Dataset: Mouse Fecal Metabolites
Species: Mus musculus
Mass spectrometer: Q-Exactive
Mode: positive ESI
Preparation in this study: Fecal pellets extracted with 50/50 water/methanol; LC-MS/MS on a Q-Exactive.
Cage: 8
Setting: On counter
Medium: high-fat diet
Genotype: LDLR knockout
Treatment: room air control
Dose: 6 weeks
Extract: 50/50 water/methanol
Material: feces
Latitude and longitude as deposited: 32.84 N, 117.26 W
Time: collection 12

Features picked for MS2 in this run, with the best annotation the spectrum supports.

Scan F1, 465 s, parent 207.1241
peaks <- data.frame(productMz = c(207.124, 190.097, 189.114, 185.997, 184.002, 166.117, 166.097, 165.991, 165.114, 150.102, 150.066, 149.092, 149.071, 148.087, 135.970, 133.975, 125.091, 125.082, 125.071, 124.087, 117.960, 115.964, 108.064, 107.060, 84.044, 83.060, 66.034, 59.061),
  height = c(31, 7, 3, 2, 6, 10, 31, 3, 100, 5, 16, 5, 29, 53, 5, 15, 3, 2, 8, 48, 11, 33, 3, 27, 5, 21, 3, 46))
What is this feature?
Ion formula C10H15N4O+; adduct and structure open.
Peak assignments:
59.061: C2H7N2+
83.060: C4H7N2+
84.044: C4H6NO+
107.060: C6H7N2+
124.087: C6H10N3+ (loss of C4H5NO)
125.071: C6H9N2O+ (loss of C4H6N2)
148.087: C8H10N3+ (loss of C2H5NO)
149.071: C8H9N2O+ (loss of C2H6N2)
150.066: C7H8N3O+ (loss of C3H7N)
150.102: C8H12N3+ (loss of C2H3NO)
165.114: C8H13N4+ (loss of C2H2O)
166.097: C8H12N3O+ (loss of C2H3N)
190.097: C10H12N3O+ (loss of NH3)
207.124: precursor

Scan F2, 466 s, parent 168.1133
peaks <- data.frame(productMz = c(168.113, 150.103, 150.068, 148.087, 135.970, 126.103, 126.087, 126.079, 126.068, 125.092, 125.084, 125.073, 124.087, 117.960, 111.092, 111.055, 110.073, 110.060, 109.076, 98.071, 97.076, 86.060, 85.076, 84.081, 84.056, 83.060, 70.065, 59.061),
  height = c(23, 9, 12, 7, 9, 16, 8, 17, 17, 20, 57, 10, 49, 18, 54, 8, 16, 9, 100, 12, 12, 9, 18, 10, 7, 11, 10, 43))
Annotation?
Ion formula C8H14N3O+; adduct and structure open.
Peak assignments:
59.061: C2H7N2+
70.065: C4H8N+ (loss of C4H6N2O)
83.060: C4H7N2+ (loss of C4H7NO)
84.056: C3H6N3+ (loss of C5H8O)
84.081: C5H10N+ (loss of C3H4N2O)
85.076: C4H9N2+ (loss of C4H5NO)
86.060: C4H8NO+ (loss of C4H6N2)
97.076: C5H9N2+ (loss of C3H5NO)
98.071: C4H8N3+ (loss of C4H6O)
109.076: C6H9N2+ (loss of C2H5NO)
110.060: C6H8NO+ (loss of C2H6N2)
111.055: C5H7N2O+ (loss of C3H7N)
111.092: C6H11N2+ (loss of C2H3NO)
124.087: C6H10N3+ (loss of C2H4O)
126.103: C6H12N3+ (loss of C2H2O)
150.103: C8H12N3+ (loss of H2O)
168.113: precursor

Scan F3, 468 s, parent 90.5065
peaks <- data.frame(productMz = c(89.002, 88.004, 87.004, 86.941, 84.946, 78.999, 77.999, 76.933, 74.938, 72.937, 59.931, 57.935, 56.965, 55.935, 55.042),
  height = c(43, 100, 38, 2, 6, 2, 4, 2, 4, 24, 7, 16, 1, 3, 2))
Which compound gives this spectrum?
No confident match or formula.

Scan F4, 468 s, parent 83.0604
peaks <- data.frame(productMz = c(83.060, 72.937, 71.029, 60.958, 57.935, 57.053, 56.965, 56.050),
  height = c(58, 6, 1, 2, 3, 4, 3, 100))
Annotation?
Likely formula C4H6N2 ([M+H]+, ion C4H7N2+). Likely class: Azoles.
Peak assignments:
56.050: C3H6N+ (loss of HCN)
83.060: precursor
Candidates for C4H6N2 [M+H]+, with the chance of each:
Fomepizole, Cc1cn[nH]c1 (0.28)
1-Methylimidazole, Cn1ccnc1 (0.09)
4-methylimidazole, Cc1cnc[nH]1 (0.09)
not listed (0.54)
